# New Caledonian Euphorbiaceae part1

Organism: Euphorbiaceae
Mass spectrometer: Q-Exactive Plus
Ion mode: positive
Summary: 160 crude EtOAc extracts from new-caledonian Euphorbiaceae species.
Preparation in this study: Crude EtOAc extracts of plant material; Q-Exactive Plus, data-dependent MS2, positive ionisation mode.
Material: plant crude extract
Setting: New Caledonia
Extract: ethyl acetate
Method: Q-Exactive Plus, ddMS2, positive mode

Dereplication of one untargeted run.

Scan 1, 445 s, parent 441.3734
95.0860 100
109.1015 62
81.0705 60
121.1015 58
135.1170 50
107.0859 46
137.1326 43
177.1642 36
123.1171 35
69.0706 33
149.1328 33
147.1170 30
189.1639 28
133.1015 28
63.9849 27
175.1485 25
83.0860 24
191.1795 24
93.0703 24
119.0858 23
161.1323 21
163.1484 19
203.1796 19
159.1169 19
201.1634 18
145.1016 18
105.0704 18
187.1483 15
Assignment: Level 3: C30H48O2 | [M+H]+ | 22-Hydoxy-2-hopen-1-one or isomer | CC(C)(O)C1CCC2(C)C1CCC1(C)C2CCC2C3(C)C(=O)C=CC(C)(C)C3CCC21C.
Assigned peaks: 203.1796: C15H23+ | 201.1634: C15H21+ | 191.1795: C14H23+ | 189.1639: C14H21+ | 187.1483: C14H19+ | 177.1642: C13H21+ | 175.1485: C13H19+ | 163.1484: C12H19+ | 161.1323: C12H17+ | 159.1169: C12H15+ | 149.1328: C11H17+ | 147.1170: C11H15+ | 145.1016: C11H13+ | 137.1326: C10H17+ | 135.1170: C10H15+ | 133.1015: C10H13+ | 123.1171: C9H15+ | 121.1015: C9H13+ | 119.0858: C9H11+ | 109.1015: C8H13+ | 107.0859: C8H11+ | 105.0704: C8H9+ | 95.0860: C7H11+ | 93.0703: C7H9+ | 83.0860: C6H11+ | 81.0705: C6H9+ | 69.0706: C5H9+

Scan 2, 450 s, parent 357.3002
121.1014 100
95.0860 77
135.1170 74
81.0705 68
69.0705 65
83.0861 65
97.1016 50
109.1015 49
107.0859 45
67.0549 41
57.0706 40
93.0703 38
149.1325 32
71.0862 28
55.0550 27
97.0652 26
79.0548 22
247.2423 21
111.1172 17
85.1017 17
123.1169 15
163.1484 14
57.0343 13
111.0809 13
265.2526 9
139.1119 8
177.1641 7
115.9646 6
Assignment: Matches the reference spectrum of MG 18:1: C21H40O4, ion [M+H]+. The chain is known only by its carbons and double bonds. Class: monoacylglycerol.
Assigned peaks: 265.2526: C18H33O+ (C3H8O3 lost) | 247.2423: C18H31+ (C3H10O4 lost) | 177.1641: C13H21+ (C8H20O4 lost) | 163.1484: C12H19+ (C9H22O4 lost) | 149.1325: C11H17+ | 139.1119: C9H15O+ | 135.1170: C10H15+ | 123.1169: C9H15+ | 121.1014: C9H13+ | 111.1172: C8H15+ | 111.0809: C7H11O+ | 109.1015: C8H13+ | 107.0859: C8H11+ | 97.1016: C7H13+ | 97.0652: C6H9O+ | 95.0860: C7H11+ | 93.0703: C7H9+ | 85.1017: C6H13+ | 83.0861: C6H11+ | 81.0705: C6H9+ | 79.0548: C6H7+ | 71.0862: C5H11+ | 69.0705: C5H9+ | 67.0549: C5H7+ | 57.0706: C4H9+ | 57.0343: C3H5O+ | 55.0550: C4H7+

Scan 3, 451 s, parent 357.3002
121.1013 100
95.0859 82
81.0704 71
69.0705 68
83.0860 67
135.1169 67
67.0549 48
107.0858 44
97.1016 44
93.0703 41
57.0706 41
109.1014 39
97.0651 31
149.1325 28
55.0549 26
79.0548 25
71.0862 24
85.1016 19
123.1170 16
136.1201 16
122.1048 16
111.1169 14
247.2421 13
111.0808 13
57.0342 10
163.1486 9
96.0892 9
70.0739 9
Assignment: [M+H]+ of MG 18:1, C21H40O4; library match, given at the level the spectrum supports. Double-bond position and branching are not determined. (monoacylglycerol).
Assigned peaks: 247.2421: C18H31+ (C3H10O4 lost) | 163.1486: C12H19+ (C9H22O4 lost) | 149.1325: C11H17+ | 135.1169: C10H15+ | 123.1170: C9H15+ | 121.1013: C9H13+ | 111.1169: C8H15+ | 111.0808: C7H11O+ | 109.1014: C8H13+ | 107.0858: C8H11+ | 97.1016: C7H13+ | 97.0651: C6H9O+ | 95.0859: C7H11+ | 93.0703: C7H9+ | 85.1016: C6H13+ | 83.0860: C6H11+ | 81.0704: C6H9+ | 79.0548: C6H7+ | 71.0862: C5H11+ | 69.0705: C5H9+ | 67.0549: C5H7+ | 57.0706: C4H9+ | 57.0342: C3H5O+ | 55.0549: C4H7+

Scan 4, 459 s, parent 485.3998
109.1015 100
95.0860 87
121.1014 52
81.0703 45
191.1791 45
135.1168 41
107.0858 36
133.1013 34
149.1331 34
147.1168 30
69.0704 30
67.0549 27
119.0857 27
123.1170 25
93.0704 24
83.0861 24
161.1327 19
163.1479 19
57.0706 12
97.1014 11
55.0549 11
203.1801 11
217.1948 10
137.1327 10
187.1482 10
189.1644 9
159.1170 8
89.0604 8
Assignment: Level 3: C32H52O3 | [M+H]+ | 4,5,9,9,13,20,20-heptamethyl-24-oxahexacyclo[17.3.2.0<1,18>.0<4,17>.0<5,14>.0< 8,13>]tetracos-10-yl acetate or isomer | CC(=O)OC1CCC2(C)C(CCC3(C)C2CCC2C4C5OCC4(CCC5(C)C)CCC23C)C1(C)C. (Lipids and lipid-like molecules > Prenol lipids).
Assigned peaks: 217.1948: C16H25+ | 203.1801: C15H23+ | 191.1791: C14H23+ | 189.1644: C14H21+ | 187.1482: C14H19+ | 163.1479: C12H19+ | 161.1327: C12H17+ | 159.1170: C12H15+ | 149.1331: C11H17+ | 147.1168: C11H15+ | 137.1327: C10H17+ | 135.1168: C10H15+ | 133.1013: C10H13+ | 123.1170: C9H15+ | 121.1014: C9H13+ | 119.0857: C9H11+ | 109.1015: C8H13+ | 107.0858: C8H11+ | 97.1014: C7H13+ | 95.0860: C7H11+ | 93.0704: C7H9+ | 83.0861: C6H11+ | 81.0703: C6H9+ | 69.0704: C5H9+ | 67.0549: C5H7+ | 55.0549: C4H7+

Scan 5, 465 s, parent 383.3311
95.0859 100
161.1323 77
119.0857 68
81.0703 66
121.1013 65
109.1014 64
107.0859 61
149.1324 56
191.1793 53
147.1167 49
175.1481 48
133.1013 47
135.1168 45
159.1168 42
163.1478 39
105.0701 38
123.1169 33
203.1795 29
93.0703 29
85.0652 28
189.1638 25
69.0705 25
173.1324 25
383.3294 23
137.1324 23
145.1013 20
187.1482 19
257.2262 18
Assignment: [M+H-H2O]+, C27H44O2, CC(C)C(=O)CCC(C)C1CCC2C3CC=C4CC(O)CCC4(C)C3CCC12C, 24-oxocholesterol (LMST01010133) [level 2]. Class: Steroids and steroid derivatives.
Assigned peaks: 383.3294: C27H43O+ (precursor) | 203.1795: C15H23+ (C12H20O lost) | 189.1638: C14H21+ (C13H22O lost) | 187.1482: C14H19+ (C13H24O lost) | 175.1481: C13H19+ | 173.1324: C13H17+ | 163.1478: C12H19+ | 161.1323: C12H17+ | 159.1168: C12H15+ | 149.1324: C11H17+ | 147.1167: C11H15+ | 145.1013: C11H13+ | 137.1324: C10H17+ | 135.1168: C10H15+ | 133.1013: C10H13+ | 123.1169: C9H15+ | 121.1013: C9H13+ | 119.0857: C9H11+ | 109.1014: C8H13+ | 107.0859: C8H11+ | 105.0701: C8H9+ | 95.0859: C7H11+ | 93.0703: C7H9+ | 81.0703: C6H9+ | 69.0705: C5H9+

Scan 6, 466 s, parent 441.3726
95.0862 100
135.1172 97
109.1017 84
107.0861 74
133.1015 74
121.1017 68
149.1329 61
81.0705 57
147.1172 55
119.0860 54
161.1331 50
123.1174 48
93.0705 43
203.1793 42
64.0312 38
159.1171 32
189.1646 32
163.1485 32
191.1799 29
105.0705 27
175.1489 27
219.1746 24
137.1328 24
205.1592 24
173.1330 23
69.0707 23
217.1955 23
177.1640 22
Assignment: Level 3: C30H48O2 | [M+H]+ | 22-Hydoxy-2-hopen-1-one or isomer | CC(C)(O)C1CCC2(C)C1CCC1(C)C2CCC2C3(C)C(=O)C=CC(C)(C)C3CCC21C.
Assigned peaks: 219.1746: C15H23O+ | 217.1955: C16H25+ | 203.1793: C15H23+ | 191.1799: C14H23+ | 189.1646: C14H21+ | 177.1640: C13H21+ | 175.1489: C13H19+ | 173.1330: C13H17+ | 163.1485: C12H19+ | 161.1331: C12H17+ | 159.1171: C12H15+ | 149.1329: C11H17+ | 147.1172: C11H15+ | 137.1328: C10H17+ | 135.1172: C10H15+ | 133.1015: C10H13+ | 123.1174: C9H15+ | 121.1017: C9H13+ | 119.0860: C9H11+ | 109.1017: C8H13+ | 107.0861: C8H11+ | 105.0705: C8H9+ | 95.0862: C7H11+ | 93.0705: C7H9+ | 81.0705: C6H9+ | 69.0707: C5H9+

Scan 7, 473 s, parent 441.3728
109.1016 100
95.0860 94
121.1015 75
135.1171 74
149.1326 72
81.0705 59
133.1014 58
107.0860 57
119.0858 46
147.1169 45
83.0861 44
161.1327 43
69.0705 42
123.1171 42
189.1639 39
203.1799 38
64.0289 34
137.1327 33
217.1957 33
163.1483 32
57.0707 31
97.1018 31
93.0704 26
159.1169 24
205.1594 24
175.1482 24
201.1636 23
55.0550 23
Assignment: [M+H-2H2O]+ of C30H52O4. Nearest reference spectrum Protopanaxatriol, CC(C)=CCCC(C)(O)C1CCC2(C)C1C(O)CC1C3(C)CCC(O)C(C)(C)C3C(O)CC12C; the fit is partial, so an isomer is as likely. Compound class: Prenol lipids.
Assigned peaks: 201.1636: C15H21+ | 189.1639: C14H21+ | 175.1482: C13H19+ | 163.1483: C12H19+ | 161.1327: C12H17+ | 159.1169: C12H15+ | 149.1326: C11H17+ | 147.1169: C11H15+ | 135.1171: C10H15+ | 133.1014: C10H13+ | 123.1171: C9H15+ | 121.1015: C9H13+ | 119.0858: C9H11+ | 109.1016: C8H13+ | 107.0860: C8H11+ | 95.0860: C7H11+ | 93.0704: C7H9+ | 83.0861: C6H11+ | 81.0705: C6H9+ | 69.0705: C5H9+ | 57.0707: C4H9+ | 55.0550: C4H7+

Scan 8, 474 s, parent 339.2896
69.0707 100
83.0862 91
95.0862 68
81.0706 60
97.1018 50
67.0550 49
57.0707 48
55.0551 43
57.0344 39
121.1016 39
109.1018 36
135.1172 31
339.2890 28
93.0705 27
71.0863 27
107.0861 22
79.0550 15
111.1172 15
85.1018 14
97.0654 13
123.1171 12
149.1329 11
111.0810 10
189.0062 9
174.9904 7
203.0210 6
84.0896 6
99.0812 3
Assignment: MG 18:1, C21H40O4, [M+H-H2O]+ (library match).
Assigned peaks: 339.2890: C21H39O3+ (precursor) | 149.1329: C11H17+ (C10H22O3 lost) | 135.1172: C10H15+ | 123.1171: C9H15+ | 121.1016: C9H13+ | 111.1172: C8H15+ | 111.0810: C7H11O+ | 109.1018: C8H13+ | 107.0861: C8H11+ | 99.0812: C6H11O+ | 97.1018: C7H13+ | 97.0654: C6H9O+ | 95.0862: C7H11+ | 93.0705: C7H9+ | 85.1018: C6H13+ | 83.0862: C6H11+ | 81.0706: C6H9+ | 79.0550: C6H7+ | 71.0863: C5H11+ | 69.0707: C5H9+ | 67.0550: C5H7+ | 57.0707: C4H9+ | 57.0344: C3H5O+ | 55.0551: C4H7+

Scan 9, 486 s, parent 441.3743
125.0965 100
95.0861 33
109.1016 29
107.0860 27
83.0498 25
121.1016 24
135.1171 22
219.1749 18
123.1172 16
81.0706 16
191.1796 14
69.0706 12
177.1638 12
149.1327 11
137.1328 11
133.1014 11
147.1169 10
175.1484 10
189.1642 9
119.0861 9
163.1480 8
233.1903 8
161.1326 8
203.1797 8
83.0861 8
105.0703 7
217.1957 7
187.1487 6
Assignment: Tentative: 22-Hydoxy-2-hopen-1-one (C30H48O2, [M+H]+), CC(C)(O)C1CCC2(C)C1CCC1(C)C2CCC2C3(C)C(=O)C=CC(C)(C)C3CCC21C, or a close isomer.
Assigned peaks: 233.1903: C16H25O+ | 219.1749: C15H23O+ | 217.1957: C16H25+ | 203.1797: C15H23+ | 191.1796: C14H23+ | 189.1642: C14H21+ | 187.1487: C14H19+ | 177.1638: C13H21+ | 175.1484: C13H19+ | 163.1480: C12H19+ | 161.1326: C12H17+ | 149.1327: C11H17+ | 147.1169: C11H15+ | 137.1328: C10H17+ | 135.1171: C10H15+ | 133.1014: C10H13+ | 125.0965: C8H13O+ | 123.1172: C9H15+ | 121.1016: C9H13+ | 119.0861: C9H11+ | 109.1016: C8H13+ | 107.0860: C8H11+ | 105.0703: C8H9+ | 95.0861: C7H11+ | 83.0861: C6H11+ | 81.0706: C6H9+ | 69.0706: C5H9+

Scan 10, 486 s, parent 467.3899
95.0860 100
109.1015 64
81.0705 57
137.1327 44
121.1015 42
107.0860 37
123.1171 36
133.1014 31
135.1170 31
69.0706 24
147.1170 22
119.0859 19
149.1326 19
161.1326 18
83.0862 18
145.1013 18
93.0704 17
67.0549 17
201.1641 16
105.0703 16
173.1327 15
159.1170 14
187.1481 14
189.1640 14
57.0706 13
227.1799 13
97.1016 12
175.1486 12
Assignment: C32H52O3, seen as [M+H-H2O]+. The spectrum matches 4,5,9,9,13,20,20-heptamethyl-24-oxahexacyclo[17.3.2.0<1,18>.0<4,17>.0<5,14>.0< 8,13>]tetracos-10-yl acetate, CC12CCC34CCC(C)(C)C(OC3)C4C1CCC1C3(C)CCC(OC(C)=O)C(C)(C)C3CCC12C (MSI level 2). Compound class: Prenol lipids.
Assigned peaks: 227.1799: C17H23+ | 201.1641: C15H21+ | 189.1640: C14H21+ | 187.1481: C14H19+ | 175.1486: C13H19+ | 173.1327: C13H17+ | 161.1326: C12H17+ | 159.1170: C12H15+ | 149.1326: C11H17+ | 147.1170: C11H15+ | 145.1013: C11H13+ | 137.1327: C10H17+ | 135.1170: C10H15+ | 133.1014: C10H13+ | 123.1171: C9H15+ | 121.1015: C9H13+ | 119.0859: C9H11+ | 109.1015: C8H13+ | 107.0860: C8H11+ | 105.0703: C8H9+ | 97.1016: C7H13+ | 95.0860: C7H11+ | 93.0704: C7H9+ | 83.0862: C6H11+ | 81.0705: C6H9+ | 69.0706: C5H9+ | 67.0549: C5H7+ | 57.0706: C4H9+

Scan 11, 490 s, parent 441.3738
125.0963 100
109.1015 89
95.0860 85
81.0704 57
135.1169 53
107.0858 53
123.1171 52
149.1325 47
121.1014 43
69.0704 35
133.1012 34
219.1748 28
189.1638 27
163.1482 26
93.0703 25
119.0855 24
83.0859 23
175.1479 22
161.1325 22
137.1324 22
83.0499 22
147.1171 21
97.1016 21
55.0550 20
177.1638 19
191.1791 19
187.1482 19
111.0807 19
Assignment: Formula C30H48O2, ion [M+H]+. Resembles 22-Hydoxy-2-hopen-1-one (CC(C)(O)C1CCC2(C)C1CCC1(C)C2CCC2C3(C)C(=O)C=CC(C)(C)C3CCC21C) but not peak for peak; possibly an isomer. The isomer 11-oxo-alpha-amyrin (CC1CCC2(C)CCC3(C)C(=CC(=O)C4C5(C)CCC(O)C(C)(C)C5CCC43C)C2C1C) fits about as well.
Assigned peaks: 219.1748: C15H23O+ | 191.1791: C14H23+ | 189.1638: C14H21+ | 187.1482: C14H19+ | 177.1638: C13H21+ | 175.1479: C13H19+ | 163.1482: C12H19+ | 161.1325: C12H17+ | 149.1325: C11H17+ | 147.1171: C11H15+ | 137.1324: C10H17+ | 135.1169: C10H15+ | 133.1012: C10H13+ | 125.0963: C8H13O+ | 123.1171: C9H15+ | 121.1014: C9H13+ | 119.0855: C9H11+ | 109.1015: C8H13+ | 107.0858: C8H11+ | 95.0860: C7H11+ | 93.0703: C7H9+ | 83.0859: C6H11+ | 81.0704: C6H9+ | 69.0704: C5H9+

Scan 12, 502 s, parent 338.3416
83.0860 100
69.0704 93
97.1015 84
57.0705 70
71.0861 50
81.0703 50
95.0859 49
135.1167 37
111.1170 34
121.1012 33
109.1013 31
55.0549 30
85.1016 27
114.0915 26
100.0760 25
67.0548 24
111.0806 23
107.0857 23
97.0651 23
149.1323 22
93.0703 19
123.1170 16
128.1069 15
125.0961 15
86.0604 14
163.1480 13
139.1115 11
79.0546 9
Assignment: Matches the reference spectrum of FA 22:1 amide: C22H43NO, ion [M+H]+. The chain is known only by its carbons and double bonds. Belongs to fatty acid amide.
Assigned peaks: 163.1480: C12H19+ (C10H25NO lost) | 149.1323: C11H17+ (C11H27NO lost) | 139.1115: C9H15O+ (C13H29N lost) | 135.1167: C10H15+ | 128.1069: C7H14NO+ | 125.0961: C8H13O+ | 123.1170: C9H15+ | 121.1012: C9H13+ | 114.0915: C6H12NO+ | 111.1170: C8H15+ | 111.0806: C7H11O+ | 109.1013: C8H13+ | 107.0857: C8H11+ | 100.0760: C5H10NO+ | 97.1015: C7H13+ | 97.0651: C6H9O+ | 95.0859: C7H11+ | 93.0703: C7H9+ | 86.0604: C4H8NO+ | 85.1016: C6H13+ | 83.0860: C6H11+ | 81.0703: C6H9+ | 71.0861: C5H11+ | 69.0704: C5H9+ | 67.0548: C5H7+ | 57.0705: C4H9+ | 55.0549: C4H7+

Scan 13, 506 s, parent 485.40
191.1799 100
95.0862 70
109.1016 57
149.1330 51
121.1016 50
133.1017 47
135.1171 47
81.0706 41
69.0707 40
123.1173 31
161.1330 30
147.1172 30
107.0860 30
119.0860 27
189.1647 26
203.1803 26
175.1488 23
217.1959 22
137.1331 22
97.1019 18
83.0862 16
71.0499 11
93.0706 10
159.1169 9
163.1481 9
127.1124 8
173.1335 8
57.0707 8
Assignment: Formula C32H52O3, ion [M+H]+. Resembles 4,5,9,9,13,20,20-heptamethyl-24-oxahexacyclo[17.3.2.0<1,18>.0<4,17>.0<5,14>.0< 8,13>]tetracos-10-yl acetate (C12C3OCC1(CCC3(C)C)CCC1(C)C2CCC2C3(C)CCC(OC(C)=O)C(C)(C)C3CCC21C) but not peak for peak; possibly an isomer.
Assigned peaks: 217.1959: C16H25+ | 203.1803: C15H23+ | 191.1799: C14H23+ | 189.1647: C14H21+ | 175.1488: C13H19+ | 163.1481: C12H19+ | 161.1330: C12H17+ | 159.1169: C12H15+ | 149.1330: C11H17+ | 147.1172: C11H15+ | 137.1331: C10H17+ | 135.1171: C10H15+ | 133.1017: C10H13+ | 123.1173: C9H15+ | 121.1016: C9H13+ | 119.0860: C9H11+ | 109.1016: C8H13+ | 107.0860: C8H11+ | 97.1019: C7H13+ | 95.0862: C7H11+ | 93.0706: C7H9+ | 83.0862: C6H11+ | 81.0706: C6H9+ | 69.0707: C5H9+

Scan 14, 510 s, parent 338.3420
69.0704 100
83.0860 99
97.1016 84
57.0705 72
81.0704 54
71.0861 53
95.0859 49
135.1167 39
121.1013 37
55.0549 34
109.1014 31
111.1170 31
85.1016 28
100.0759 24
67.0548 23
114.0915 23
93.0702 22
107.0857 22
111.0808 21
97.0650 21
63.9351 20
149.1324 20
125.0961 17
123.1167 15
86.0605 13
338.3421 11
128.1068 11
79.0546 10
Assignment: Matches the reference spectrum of FA 22:1 amide: C22H43NO, ion [M+H]+. The chain is known only by its carbons and double bonds.
Assigned peaks: 338.3421: C22H44NO+ (precursor) | 149.1324: C11H17+ (C11H27NO lost) | 135.1167: C10H15+ | 128.1068: C7H14NO+ | 125.0961: C8H13O+ | 123.1167: C9H15+ | 121.1013: C9H13+ | 114.0915: C6H12NO+ | 111.1170: C8H15+ | 111.0808: C7H11O+ | 109.1014: C8H13+ | 107.0857: C8H11+ | 100.0759: C5H10NO+ | 97.1016: C7H13+ | 97.0650: C6H9O+ | 95.0859: C7H11+ | 93.0702: C7H9+ | 86.0605: C4H8NO+ | 85.1016: C6H13+ | 83.0860: C6H11+ | 81.0704: C6H9+ | 71.0861: C5H11+ | 69.0704: C5H9+ | 67.0548: C5H7+ | 57.0705: C4H9+ | 55.0549: C4H7+

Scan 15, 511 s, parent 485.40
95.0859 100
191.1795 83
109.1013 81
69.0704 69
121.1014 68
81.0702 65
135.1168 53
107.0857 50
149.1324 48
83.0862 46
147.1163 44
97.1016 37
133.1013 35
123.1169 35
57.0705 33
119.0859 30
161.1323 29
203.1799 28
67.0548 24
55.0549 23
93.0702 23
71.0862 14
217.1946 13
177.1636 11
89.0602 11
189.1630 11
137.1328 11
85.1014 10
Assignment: Tentative: 4,5,9,9,13,20,20-heptamethyl-24-oxahexacyclo[17.3.2.0<1,18>.0<4,17>.0<5,14>.0< 8,13>]tetracos-10-yl acetate (C32H52O3, [M+H]+), CC(=O)OC1CCC2(C)C(CCC3(C)C2CCC2C4C5OCC4(CCC5(C)C)CCC23C)C1(C)C, or a close isomer. Compound class: Prenol lipids.
Assigned peaks: 217.1946: C16H25+ | 203.1799: C15H23+ | 191.1795: C14H23+ | 177.1636: C13H21+ | 161.1323: C12H17+ | 149.1324: C11H17+ | 147.1163: C11H15+ | 137.1328: C10H17+ | 135.1168: C10H15+ | 133.1013: C10H13+ | 123.1169: C9H15+ | 121.1014: C9H13+ | 119.0859: C9H11+ | 109.1013: C8H13+ | 107.0857: C8H11+ | 97.1016: C7H13+ | 95.0859: C7H11+ | 93.0702: C7H9+ | 83.0862: C6H11+ | 81.0702: C6H9+ | 69.0704: C5H9+ | 67.0548: C5H7+ | 55.0549: C4H7+

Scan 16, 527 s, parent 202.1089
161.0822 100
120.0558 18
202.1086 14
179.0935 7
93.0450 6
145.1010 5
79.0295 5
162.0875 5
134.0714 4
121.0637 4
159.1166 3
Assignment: Zeatin, C10H13N5O, [M+H-H2O]+, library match (level 2). SMILES CC(=CCNc1ncnc2[nH]cnc12)CO.
Assigned peaks: 202.1086: C10H12N5+ (precursor) | 161.0822: C8H9N4+ (C2H3N lost) | 120.0558: C6H6N3+ (C4H6N2 lost) | 93.0450: C5H5N2+ (C5H7N3 lost) | 79.0295: C4H3N2+ (C6H9N3 lost)

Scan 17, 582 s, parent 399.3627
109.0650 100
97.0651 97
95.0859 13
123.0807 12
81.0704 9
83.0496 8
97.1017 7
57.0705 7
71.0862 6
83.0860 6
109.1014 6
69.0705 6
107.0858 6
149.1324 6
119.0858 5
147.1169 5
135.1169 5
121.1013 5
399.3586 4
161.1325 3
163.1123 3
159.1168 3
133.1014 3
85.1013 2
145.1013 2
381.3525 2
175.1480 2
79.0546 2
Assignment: Neutral formula C28H46O ([M+H]+); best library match Brassicasterol, SMILES CC(C)C(C)C=CC(C)C1CCC2C3CC=C4CC(O)CCC4(C)C3CCC12C.
Assigned peaks: 399.3586: C28H47O+ (precursor) | 381.3525: C28H45+ (H2O lost) | 163.1123: C11H15O+ | 161.1325: C12H17+ | 159.1168: C12H15+ | 149.1324: C11H17+ | 147.1169: C11H15+ | 145.1013: C11H13+ | 135.1169: C10H15+ | 123.0807: C8H11O+ | 121.1013: C9H13+ | 109.0650: C7H9O+ | 107.0858: C8H11+ | 97.1017: C7H13+ | 97.0651: C6H9O+ | 95.0859: C7H11+ | 85.1013: C6H13+ | 83.0496: C5H7O+ | 81.0704: C6H9+ | 79.0546: C6H7+ | 71.0862: C5H11+

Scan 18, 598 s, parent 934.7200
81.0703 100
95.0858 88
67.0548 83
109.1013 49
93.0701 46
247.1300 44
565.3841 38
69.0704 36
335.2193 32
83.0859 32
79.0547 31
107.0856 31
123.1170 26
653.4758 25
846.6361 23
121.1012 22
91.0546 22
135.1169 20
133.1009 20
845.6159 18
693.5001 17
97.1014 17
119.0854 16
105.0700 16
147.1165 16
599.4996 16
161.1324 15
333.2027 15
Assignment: The ion is best explained as C51H100NO13+.
Assigned peaks: 161.1324: C12H17+ | 147.1165: C11H15+ | 135.1169: C10H15+ | 133.1009: C10H13+ | 123.1170: C9H15+ | 121.1012: C9H13+ | 119.0854: C9H11+ | 109.1013: C8H13+ | 107.0856: C8H11+ | 105.0700: C8H9+ | 97.1014: C7H13+ | 95.0858: C7H11+ | 93.0701: C7H9+ | 91.0546: C7H7+ | 83.0859: C6H11+ | 81.0703: C6H9+ | 79.0547: C6H7+ | 69.0704: C5H9+ | 67.0548: C5H7+

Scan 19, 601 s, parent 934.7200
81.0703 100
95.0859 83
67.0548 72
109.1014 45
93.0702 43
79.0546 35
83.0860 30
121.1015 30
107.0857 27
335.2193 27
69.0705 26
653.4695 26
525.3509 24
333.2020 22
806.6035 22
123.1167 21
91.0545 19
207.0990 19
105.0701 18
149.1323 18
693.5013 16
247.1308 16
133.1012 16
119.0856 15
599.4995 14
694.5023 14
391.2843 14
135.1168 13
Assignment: Formula only (level 4): ion C51H100NO13+; adduct uncertain.
Assigned peaks: 391.2843: C24H39O4+ | 149.1323: C11H17+ | 135.1168: C10H15+ | 133.1012: C10H13+ | 123.1167: C9H15+ | 121.1015: C9H13+ | 119.0856: C9H11+ | 109.1014: C8H13+ | 107.0857: C8H11+ | 105.0701: C8H9+ | 95.0859: C7H11+ | 93.0702: C7H9+ | 91.0545: C7H7+ | 83.0860: C6H11+ | 81.0703: C6H9+ | 79.0546: C6H7+ | 69.0705: C5H9+ | 67.0548: C5H7+
